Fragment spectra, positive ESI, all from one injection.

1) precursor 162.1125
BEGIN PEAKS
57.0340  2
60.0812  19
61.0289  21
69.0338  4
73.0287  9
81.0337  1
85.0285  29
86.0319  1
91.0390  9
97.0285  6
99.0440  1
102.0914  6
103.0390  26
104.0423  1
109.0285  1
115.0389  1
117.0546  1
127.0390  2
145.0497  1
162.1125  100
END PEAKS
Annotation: Ion formula C7H16NO3+; adduct and structure open. Estimated probability 1.00. Observed at 0.3 min.
Peak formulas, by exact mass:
m/z 162.1125 precursor
m/z 103.0390 C4H7O3+ (C3H9N lost)
m/z 102.0914 C5H12NO+ (C2H4O2 lost)
m/z 99.0440 C5H7O2+ (C2H9NO lost)
m/z 91.0390 C3H7O3+ (C4H9N lost)
m/z 85.0285 C4H5O2+ (C3H11NO lost)
m/z 73.0287 C3H5O2+ (C4H11NO lost)
m/z 69.0338 C4H5O+ (C3H11NO2 lost)
m/z 61.0289 C2H5O2+
m/z 60.0812 C3H10N+
m/z 57.0340 C3H5O+

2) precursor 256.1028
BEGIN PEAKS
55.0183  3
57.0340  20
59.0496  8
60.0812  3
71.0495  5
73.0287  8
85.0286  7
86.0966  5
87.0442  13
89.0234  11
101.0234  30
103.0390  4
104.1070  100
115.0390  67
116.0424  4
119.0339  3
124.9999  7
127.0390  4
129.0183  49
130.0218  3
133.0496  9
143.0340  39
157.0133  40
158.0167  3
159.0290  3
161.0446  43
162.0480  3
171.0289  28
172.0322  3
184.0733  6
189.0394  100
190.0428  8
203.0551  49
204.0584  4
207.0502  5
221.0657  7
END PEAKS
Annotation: Ion formula C8H18NO8+; adduct and structure open. Estimated probability 1.00. Observed at 0.3 min.
Peak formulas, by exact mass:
m/z 221.0657 C8H13O7+ (H2O + NH3 lost)
m/z 207.0502 C7H11O7+ (CH7NO lost)
m/z 203.0551 C8H11O6+ (2 H2O + NH3 lost)
m/z 189.0394 C7H9O6+ (CH9NO2 lost)
m/z 171.0289 C7H7O5+ (CH11NO3 lost)
m/z 161.0446 C6H9O5+ (C2H9NO3 lost)
m/z 157.0133 C6H5O5+ (C2H13NO3 lost)
m/z 143.0340 C6H7O4+
m/z 133.0496 C5H9O4+
m/z 129.0183 C5H5O4+
m/z 115.0390 C5H7O3+
m/z 103.0390 C4H7O3+
m/z 101.0234 C4H5O3+
m/z 89.0234 C3H5O3+
m/z 87.0442 C4H7O2+
m/z 85.0286 C4H5O2+
m/z 73.0287 C3H5O2+
m/z 71.0495 C4H7O+
m/z 59.0496 C3H7O+
m/z 57.0340 C3H5O+

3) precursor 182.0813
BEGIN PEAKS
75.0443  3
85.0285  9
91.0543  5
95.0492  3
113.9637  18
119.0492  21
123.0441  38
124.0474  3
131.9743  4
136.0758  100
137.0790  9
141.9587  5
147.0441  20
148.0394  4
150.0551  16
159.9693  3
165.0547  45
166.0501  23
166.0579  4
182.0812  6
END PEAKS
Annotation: Tentative: Tyrosine (C9H11NO3, [M+H]+), NC(Cc1ccc(O)cc1)C(=O)O, or a close isomer. Class: Organic acids and derivatives / Carboxylic acids and derivatives. Observed at 0.3 min.
Peak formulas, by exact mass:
m/z 182.0812 precursor
m/z 165.0547 C9H9O3+ (NH3 lost)
m/z 147.0441 C9H7O2+ (H2O + NH3 lost)
m/z 136.0758 C8H10NO+ (CH2O2 lost)
m/z 123.0441 C7H7O2+ (C2H5NO lost)
m/z 119.0492 C8H7O+ (CH5NO2 lost)
m/z 95.0492 C6H7O+ (C3H5NO2 lost)
m/z 91.0543 C7H7+ (C2H5NO3 lost)

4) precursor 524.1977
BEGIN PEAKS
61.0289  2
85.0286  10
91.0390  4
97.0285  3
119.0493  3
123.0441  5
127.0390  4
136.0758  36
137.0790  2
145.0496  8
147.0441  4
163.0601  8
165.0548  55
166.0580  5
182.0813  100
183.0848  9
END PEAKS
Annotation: The ion is best explained as C21H34NO14+. Observed at 0.4 min.
Peak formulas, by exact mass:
m/z 182.0813 C9H12NO3+
m/z 165.0548 C9H9O3+
m/z 163.0601 C6H11O5+
m/z 147.0441 C9H7O2+
m/z 145.0496 C6H9O4+
m/z 127.0390 C6H7O3+
m/z 123.0441 C7H7O2+
m/z 85.0286 C4H5O2+

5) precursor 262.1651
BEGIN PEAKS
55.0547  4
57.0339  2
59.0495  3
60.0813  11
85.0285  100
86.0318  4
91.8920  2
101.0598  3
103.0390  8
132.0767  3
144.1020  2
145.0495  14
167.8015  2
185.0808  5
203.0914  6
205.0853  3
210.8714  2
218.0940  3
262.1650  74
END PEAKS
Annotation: Fragments are those of a acylcarnitine. Mass fits CAR 5:0;O, C12H23NO5, as [M+H]+. Observed at 0.4 min.
Peak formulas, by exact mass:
m/z 262.1650 precursor
m/z 203.0914 C9H15O5+ (C3H9N lost)
m/z 185.0808 C9H13O4+ (C3H11NO lost)
m/z 145.0495 C6H9O4+
m/z 103.0390 C4H7O3+
m/z 85.0285 C4H5O2+
m/z 60.0813 C3H10N+

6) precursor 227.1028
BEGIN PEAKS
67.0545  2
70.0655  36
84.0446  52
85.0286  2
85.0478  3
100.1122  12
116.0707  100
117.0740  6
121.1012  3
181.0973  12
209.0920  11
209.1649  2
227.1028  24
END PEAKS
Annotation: [M+H]+ of PyroGlu-Pro (C10H14N2O4); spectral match. O=C1CCC(C(=O)N2CCCC2C(=O)O)N1. Belongs to Organic acids and derivatives / Carboxylic acids and derivatives. Observed at 0.5 min.
Peak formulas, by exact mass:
m/z 227.1028 precursor
m/z 209.0920 C10H13N2O3+ (H2O lost)
m/z 181.0973 C9H13N2O2+ (CH2O2 lost)
m/z 116.0707 C5H10NO2+
m/z 84.0446 C4H6NO+
m/z 70.0655 C4H8N+ pyrrolinium (proline/pyrrolidine immonium)

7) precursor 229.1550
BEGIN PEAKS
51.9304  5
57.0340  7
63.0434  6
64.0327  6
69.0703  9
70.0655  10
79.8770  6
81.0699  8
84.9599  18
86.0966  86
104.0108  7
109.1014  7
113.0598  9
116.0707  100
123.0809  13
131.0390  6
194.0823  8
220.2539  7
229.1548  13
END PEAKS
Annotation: C11H21N2O3+; most likely C11H20N2O3 as [M+H]+. No structure assigned. Likely class: Carboxylic acids and derivatives. Estimated probability 0.98. Observed at 0.7 min.
Peak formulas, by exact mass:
m/z 229.1548 precursor
m/z 123.0809 C8H11O+
m/z 116.0707 C5H10NO2+
m/z 113.0598 C6H9O2+
m/z 109.1014 C8H13+
m/z 86.0966 C5H12N+
m/z 81.0699 C6H9+
m/z 70.0655 C4H8N+
m/z 69.0703 C5H9+
m/z 63.0434 C2H7O2+
m/z 57.0340 C3H5O+
Ranked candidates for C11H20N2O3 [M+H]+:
H-Ile-Pro-OH, CCC(C)C(N)C(=O)N1CCCC1C(=O)O (0.31)
Leucylproline, CC(C)CC(N)C(=O)N1CCCC1C(=O)O (0.09)
CC(C)(C)C(N)C(=O)N1CCCC1C(=O)O (0.04)
none of these (0.56)

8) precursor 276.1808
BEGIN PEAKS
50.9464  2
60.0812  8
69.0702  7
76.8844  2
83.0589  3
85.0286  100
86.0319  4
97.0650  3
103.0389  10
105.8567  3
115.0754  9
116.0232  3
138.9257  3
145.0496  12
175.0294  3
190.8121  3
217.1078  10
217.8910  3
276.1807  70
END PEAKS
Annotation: Lipid: CAR 6:0;O (C13H25NO5, [M+H]+). Observed at 0.8 min.
Peak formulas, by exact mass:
m/z 276.1807 precursor
m/z 217.1078 C10H17O5+ (C3H9N lost)
m/z 145.0496 C6H9O4+
m/z 115.0754 C6H11O2+
m/z 103.0389 C4H7O3+
m/z 85.0286 C4H5O2+
m/z 69.0702 C5H9+
m/z 60.0812 C3H10N+

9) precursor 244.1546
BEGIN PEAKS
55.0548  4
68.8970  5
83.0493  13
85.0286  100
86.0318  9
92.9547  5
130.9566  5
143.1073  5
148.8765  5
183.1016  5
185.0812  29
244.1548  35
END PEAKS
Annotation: Ion formula C12H22NO4+; adduct and structure open. Likely class: Fatty Acyls. Estimated probability 1.00. Observed at 1.0 min.
Peak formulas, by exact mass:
m/z 244.1548 precursor
m/z 185.0812 C9H13O4+ (C3H9N lost)
m/z 183.1016 C10H15O3+ (C2H7NO lost)
m/z 143.1073 C8H15O2+
m/z 85.0286 C4H5O2+
m/z 83.0493 C5H7O+
m/z 55.0548 C4H7+

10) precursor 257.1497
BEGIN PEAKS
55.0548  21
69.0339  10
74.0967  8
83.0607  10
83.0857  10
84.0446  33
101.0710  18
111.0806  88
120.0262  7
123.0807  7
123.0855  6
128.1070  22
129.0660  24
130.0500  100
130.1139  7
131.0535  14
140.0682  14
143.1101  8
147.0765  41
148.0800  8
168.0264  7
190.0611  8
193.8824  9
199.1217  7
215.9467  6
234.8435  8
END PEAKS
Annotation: Ion formula C12H21N2O4+; adduct and structure open. Likely class: Carboxylic acids and derivatives. Estimated probability 1.00. Observed at 1.2 min.
Peak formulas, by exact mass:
m/z 147.0765 C5H11N2O3+
m/z 130.0500 C5H8NO3+
m/z 129.0660 C5H9N2O2+
m/z 128.1070 C7H14NO+
m/z 123.0807 C8H11O+
m/z 111.0806 C7H11O+
m/z 101.0710 C4H9N2O+
m/z 84.0446 C4H6NO+
m/z 83.0857 C6H11+
m/z 83.0607 C4H7N2+
m/z 74.0967 C4H12N+
m/z 69.0339 C4H5O+
m/z 55.0548 C4H7+

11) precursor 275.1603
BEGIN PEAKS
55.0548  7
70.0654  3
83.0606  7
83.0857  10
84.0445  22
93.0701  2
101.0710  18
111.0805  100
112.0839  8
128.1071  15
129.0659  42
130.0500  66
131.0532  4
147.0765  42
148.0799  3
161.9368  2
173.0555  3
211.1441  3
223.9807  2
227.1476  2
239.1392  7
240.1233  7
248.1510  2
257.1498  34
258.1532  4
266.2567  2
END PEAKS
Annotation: C12H23N2O5+; most likely C12H22N2O5 as [M+H]+. No structure assigned. Likely class: Carboxylic acids and derivatives. Estimated probability 0.99. Observed at 1.2 min.
Peak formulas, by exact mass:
m/z 257.1498 C12H21N2O4+ (H2O lost)
m/z 240.1233 C12H18NO4+ (H2O + NH3 lost)
m/z 239.1392 C12H19N2O3+ (2 H2O lost)
m/z 147.0765 C5H11N2O3+
m/z 130.0500 C5H8NO3+
m/z 129.0659 C5H9N2O2+
m/z 128.1071 C7H14NO+
m/z 111.0805 C7H11O+
m/z 101.0710 C4H9N2O+
m/z 84.0445 C4H6NO+
m/z 83.0857 C6H11+
m/z 83.0606 C4H7N2+
m/z 55.0548 C4H7+
Ranked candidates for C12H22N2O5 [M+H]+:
N(2)-(3-hydroxy-3-methylhexanoyl)-glutamine, CCCC(C)(O)CC(=O)NC(CCC(N)=O)C(=O)O (0.30)
5-amino-2-(3-hydroxyheptanoylamino)-5-oxopentanoic acid, CCCCC(O)CC(=O)NC(CCC(N)=O)C(=O)O (in silico) (0.03)
none of these (0.67)

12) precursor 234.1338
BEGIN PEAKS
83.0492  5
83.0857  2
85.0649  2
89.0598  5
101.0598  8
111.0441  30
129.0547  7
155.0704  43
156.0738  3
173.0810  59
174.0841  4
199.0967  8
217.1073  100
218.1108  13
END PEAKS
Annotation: Ion formula C10H20NO5+; adduct and structure open. Estimated probability 1.00. Observed at 1.3 min.
Peak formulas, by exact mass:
m/z 217.1073 C10H17O5+ (NH3 lost)
m/z 199.0967 C10H15O4+ (H2O + NH3 lost)
m/z 173.0810 C8H13O4+ (C2H7NO lost)
m/z 155.0704 C8H11O3+ (C2H9NO2 lost)
m/z 129.0547 C6H9O3+
m/z 111.0441 C6H7O2+
m/z 101.0598 C5H9O2+
m/z 89.0598 C4H9O2+
m/z 83.0492 C5H7O+

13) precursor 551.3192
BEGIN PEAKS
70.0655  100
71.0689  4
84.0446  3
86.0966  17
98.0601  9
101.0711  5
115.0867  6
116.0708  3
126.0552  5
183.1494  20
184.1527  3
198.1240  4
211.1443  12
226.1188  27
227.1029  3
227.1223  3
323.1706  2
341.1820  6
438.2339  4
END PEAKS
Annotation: C26H43N6O7+; most likely C26H42N6O7 as [M+H]+. No structure assigned. Likely class: Polypeptides. Estimated probability 1.00. Observed at 1.3 min.
Peak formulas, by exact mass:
m/z 438.2339 C20H32N5O6+
m/z 341.1820 C15H25N4O5+
m/z 226.1188 C10H16N3O3+
m/z 211.1443 C11H19N2O2+
m/z 198.1240 C9H16N3O2+
m/z 183.1494 C10H19N2O+
m/z 126.0552 C6H8NO2+
m/z 115.0867 C5H11N2O+
m/z 101.0711 C4H9N2O+
m/z 98.0601 C5H8NO+
m/z 86.0966 C5H12N+
m/z 70.0655 C4H8N+

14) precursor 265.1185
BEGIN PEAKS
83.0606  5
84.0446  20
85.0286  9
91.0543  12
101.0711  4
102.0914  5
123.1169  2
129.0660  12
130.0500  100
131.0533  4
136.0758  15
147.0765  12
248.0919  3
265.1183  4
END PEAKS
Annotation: C13H16N2O4, seen as [M+H]+. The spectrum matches Phenylacetylglutamine, N=C(O)CCC(N=C(O)Cc1ccccc1)C(=O)O (MSI level 2). Compound class: Carboxylic acids and derivatives. Observed at 1.3 min.
Peak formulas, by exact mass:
m/z 265.1183 precursor
m/z 248.0919 C13H14NO4+ (NH3 lost)
m/z 147.0765 C5H11N2O3+
m/z 136.0758 C8H10NO+
m/z 130.0500 C5H8NO3+
m/z 129.0660 C5H9N2O2+
m/z 101.0711 C4H9N2O+
m/z 91.0543 C7H7+ benzyl/tropylium
m/z 84.0446 C4H6NO+
m/z 83.0606 C4H7N2+

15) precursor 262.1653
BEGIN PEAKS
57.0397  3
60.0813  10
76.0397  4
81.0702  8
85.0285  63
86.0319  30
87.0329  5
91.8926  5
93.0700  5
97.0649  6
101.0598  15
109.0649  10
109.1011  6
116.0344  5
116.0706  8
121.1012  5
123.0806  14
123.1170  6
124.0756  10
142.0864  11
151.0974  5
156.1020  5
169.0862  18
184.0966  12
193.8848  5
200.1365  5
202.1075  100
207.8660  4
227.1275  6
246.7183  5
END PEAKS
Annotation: acylcarnitine; CAR 5:0;O; C12H23NO5; [M+H]+. Observed at 1.3 min.
Peak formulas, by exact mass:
m/z 227.1275 C12H19O4+ (H2O + NH3 lost)
m/z 202.1075 C9H16NO4+ (C3H8O lost)
m/z 184.0966 C9H14NO3+ (C3H10O2 lost)
m/z 169.0862 C9H13O3+ (C3H11NO2 lost)
m/z 156.1020 C8H14NO2+
m/z 151.0974 C6H15O4+
m/z 142.0864 C7H12NO2+
m/z 124.0756 C7H10NO+
m/z 123.1170 C9H15+
m/z 123.0806 C8H11O+
m/z 121.1012 C9H13+
m/z 116.0706 C5H10NO2+
m/z 116.0344 C4H6NO3+
m/z 109.1011 C8H13+
m/z 109.0649 C7H9O+
m/z 101.0598 C5H9O2+
m/z 97.0649 C6H9O+
m/z 93.0700 C7H9+
m/z 85.0285 C4H5O2+
m/z 81.0702 C6H9+
m/z 76.0397 C2H6NO2+
m/z 60.0813 C3H10N+

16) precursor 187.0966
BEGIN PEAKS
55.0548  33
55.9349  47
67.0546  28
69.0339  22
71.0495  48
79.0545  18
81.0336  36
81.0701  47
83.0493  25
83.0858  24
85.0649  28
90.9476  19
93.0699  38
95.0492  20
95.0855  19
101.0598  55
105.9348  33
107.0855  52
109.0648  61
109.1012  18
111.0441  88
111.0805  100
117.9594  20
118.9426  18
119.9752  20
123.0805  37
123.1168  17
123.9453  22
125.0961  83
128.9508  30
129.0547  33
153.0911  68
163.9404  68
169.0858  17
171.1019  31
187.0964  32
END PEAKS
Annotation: Ion formula C9H15O4+; adduct and structure open. Estimated probability 1.00. Observed at 1.3 min.
Peak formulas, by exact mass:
m/z 187.0964 precursor
m/z 169.0858 C9H13O3+ (H2O lost)
m/z 129.0547 C6H9O3+ (C3H6O lost)
m/z 125.0961 C8H13O+ (CH2O3 lost)
m/z 123.0805 C8H11O+ (CH2O2 + H2O lost)
m/z 111.0805 C7H11O+ (C2H4O3 lost)
m/z 111.0441 C6H7O2+ (C3H8O2 lost)
m/z 109.1012 C8H13+ (CH2O4 lost)
m/z 109.0648 C7H9O+ (C2H6O3 lost)
m/z 107.0855 C8H11+ (CH4O4 lost)
m/z 101.0598 C5H9O2+ (C4H6O2 lost)
m/z 95.0855 C7H11+ (C2H4O4 lost)
m/z 95.0492 C6H7O+ (C3H8O3 lost)
m/z 93.0699 C7H9+ (C2H6O4 lost)
m/z 85.0649 C5H9O+
m/z 83.0858 C6H11+
m/z 83.0493 C5H7O+
m/z 81.0701 C6H9+
m/z 81.0336 C5H5O+
m/z 79.0545 C6H7+
m/z 71.0495 C4H7O+
m/z 69.0339 C4H5O+
m/z 67.0546 C5H7+
m/z 55.0548 C4H7+

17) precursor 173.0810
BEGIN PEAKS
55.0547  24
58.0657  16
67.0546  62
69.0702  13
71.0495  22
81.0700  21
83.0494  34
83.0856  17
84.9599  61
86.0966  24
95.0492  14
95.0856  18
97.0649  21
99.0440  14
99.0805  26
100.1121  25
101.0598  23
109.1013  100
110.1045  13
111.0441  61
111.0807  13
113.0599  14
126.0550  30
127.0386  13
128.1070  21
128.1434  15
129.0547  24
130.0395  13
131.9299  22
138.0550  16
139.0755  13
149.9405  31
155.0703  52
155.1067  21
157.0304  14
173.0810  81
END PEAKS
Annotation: Level 4: C8H13O4+. May be an in-source fragment of scan 12. Observed at 1.3 min.
Peak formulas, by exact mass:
m/z 173.0810 precursor
m/z 155.0703 C8H11O3+ (H2O lost)
m/z 129.0547 C6H9O3+ (C2H4O lost)
m/z 127.0386 C6H7O3+ (C2H6O lost)
m/z 113.0599 C6H9O2+ (C2H4O2 lost)
m/z 111.0807 C7H11O+ (CH2O3 lost)
m/z 111.0441 C6H7O2+ (C2H6O2 lost)
m/z 101.0598 C5H9O2+ (C3H4O2 lost)
m/z 99.0805 C6H11O+ (C2H2O3 lost)
m/z 99.0440 C5H7O2+ (C3H6O2 lost)
m/z 97.0649 C6H9O+ (C2H4O3 lost)
m/z 95.0856 C7H11+ (CH2O4 lost)
m/z 95.0492 C6H7O+ (C2H6O3 lost)
m/z 83.0856 C6H11+ (C2H2O4 lost)
m/z 83.0494 C5H7O+ (C3H6O3 lost)
m/z 81.0700 C6H9+ (C2H4O4 lost)
m/z 71.0495 C4H7O+
m/z 69.0702 C5H9+
m/z 67.0546 C5H7+
m/z 55.0547 C4H7+

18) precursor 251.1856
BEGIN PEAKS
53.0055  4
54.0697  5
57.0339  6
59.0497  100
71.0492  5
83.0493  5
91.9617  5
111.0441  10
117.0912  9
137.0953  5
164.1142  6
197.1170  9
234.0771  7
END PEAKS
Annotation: C12H27O5+; most likely C12H26O5 as [M+H]+. No structure assigned. Likely class: Organooxygen compounds. Estimated probability 0.93. Observed at 2.1 min.
Peak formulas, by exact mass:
m/z 137.0953 C9H13O+
m/z 117.0912 C6H13O2+
m/z 111.0441 C6H7O2+
m/z 83.0493 C5H7O+
m/z 71.0492 C4H7O+
m/z 59.0497 C3H7O+
m/z 57.0339 C3H5O+
Ranked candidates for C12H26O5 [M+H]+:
Tetrapropylene glycol, CC(O)COC(C)COC(C)COC(C)CO (0.53)
CC(O)COC(C)COCC(C)OCC(C)O (0.06)
1-[2-[2-(2-hydroxypropoxy)propoxy]propoxy]propan-2-ol, CC(O)COCC(C)OCC(C)OCC(C)O (0.05)
CC(O)COCC(C)OC(C)COCC(C)O (0.05)
3-[3-[3-(3-hydroxypropoxy)propoxy]propoxy]propan-1-ol, OCCCOCCCOCCCOCCCO (0.05)
none of these (0.26)

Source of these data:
Species: Homo sapiens
Mass spectrometer: Q Exactive
Material: human milk
Keywords: Human milk, Breastmilk
